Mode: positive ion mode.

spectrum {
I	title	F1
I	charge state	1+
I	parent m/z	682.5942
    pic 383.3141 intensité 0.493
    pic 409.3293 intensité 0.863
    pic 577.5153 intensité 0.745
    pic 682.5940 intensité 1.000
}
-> C41H80NO6+; most likely C41H76O6 as [M+NH4]+. No structure assigned. Class: Glycerolipids. It comes off at 536 s.
Assigned peaks: 383.3141: C23H43O4+; 409.3293: C25H45O4+; 682.5940: C41H80NO6+ (precursor)

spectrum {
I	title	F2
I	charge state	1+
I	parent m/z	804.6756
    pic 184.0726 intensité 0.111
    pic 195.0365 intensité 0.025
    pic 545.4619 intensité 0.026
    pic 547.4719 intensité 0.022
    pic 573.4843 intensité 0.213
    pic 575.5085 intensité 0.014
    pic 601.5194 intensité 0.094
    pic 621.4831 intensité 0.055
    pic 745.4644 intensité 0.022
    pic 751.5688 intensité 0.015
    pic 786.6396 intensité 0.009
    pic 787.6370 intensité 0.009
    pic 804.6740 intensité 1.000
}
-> ether phosphatidylcholine; PC O-38:0; C46H94NO7P; [M+H]+. Sum composition; the individual chains are not resolved. It comes off at 539 s.
Assigned peaks: 184.0726: C5H15NO4P+; 621.4831: C34H70O7P+

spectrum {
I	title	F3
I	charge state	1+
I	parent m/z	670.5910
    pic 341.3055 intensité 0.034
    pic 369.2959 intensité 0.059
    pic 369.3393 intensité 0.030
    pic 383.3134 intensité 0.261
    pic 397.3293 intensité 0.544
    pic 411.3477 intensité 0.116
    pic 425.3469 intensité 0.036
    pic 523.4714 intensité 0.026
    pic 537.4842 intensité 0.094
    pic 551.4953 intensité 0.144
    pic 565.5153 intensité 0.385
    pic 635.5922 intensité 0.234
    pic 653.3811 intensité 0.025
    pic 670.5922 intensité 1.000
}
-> Formula only (level 4): ion C40H80NO6+; adduct uncertain. It comes off at 544 s.
Assigned peaks: 341.3055: C21H41O3+; 369.3393: C23H45O3+; 383.3134: C23H43O4+; 397.3293: C24H45O4+; 411.3477: C25H47O4+; 523.4714: C33H63O4+; 670.5922: C40H80NO6+ (precursor)

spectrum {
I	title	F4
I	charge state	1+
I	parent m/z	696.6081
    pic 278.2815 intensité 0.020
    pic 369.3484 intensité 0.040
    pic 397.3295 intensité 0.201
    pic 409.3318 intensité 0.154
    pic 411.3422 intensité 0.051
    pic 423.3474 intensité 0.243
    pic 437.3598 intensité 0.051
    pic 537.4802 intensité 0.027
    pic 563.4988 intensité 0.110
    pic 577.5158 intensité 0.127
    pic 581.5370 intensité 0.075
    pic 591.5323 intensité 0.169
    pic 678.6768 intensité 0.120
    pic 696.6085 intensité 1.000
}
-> Formula only (level 4): ion C42H82NO6+; adduct uncertain. It comes off at 546 s.
Assigned peaks: 397.3295: C24H45O4+; 409.3318: C25H45O4+; 423.3474: C26H47O4+; 577.5158: C37H69O4+; 591.5323: C38H71O4+; 696.6085: C42H82NO6+ (precursor)

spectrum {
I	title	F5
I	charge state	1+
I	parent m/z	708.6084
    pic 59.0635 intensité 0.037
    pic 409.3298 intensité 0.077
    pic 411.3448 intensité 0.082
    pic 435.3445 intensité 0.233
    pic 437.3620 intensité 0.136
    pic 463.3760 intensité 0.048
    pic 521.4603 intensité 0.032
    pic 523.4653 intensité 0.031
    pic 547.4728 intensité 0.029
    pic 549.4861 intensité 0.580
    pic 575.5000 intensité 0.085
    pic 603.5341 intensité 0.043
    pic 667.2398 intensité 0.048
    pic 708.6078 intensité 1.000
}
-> Lipid: TG 40:2 (C43H78O6, [M+NH4]+). It comes off at 546 s.
Assigned peaks: 409.3298: C25H45O4+; 411.3448: C25H47O4+; 435.3445: C27H47O4+; 437.3620: C27H49O4+; 463.3760: C29H51O4+; 521.4603: C33H61O4+; 547.4728: C35H63O4+; 549.4861: C35H65O4+; 575.5000: C37H67O4+; 603.5341: C39H71O4+; 708.6078: C43H82NO6+ (precursor)

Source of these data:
Species: Homo sapiens
Run details: treatment: aromatase inhibitor therapy; material: serum; time: 3 months; clinical group: no significant arthralgia, stayed on therapy; method: positive mode
Dataset: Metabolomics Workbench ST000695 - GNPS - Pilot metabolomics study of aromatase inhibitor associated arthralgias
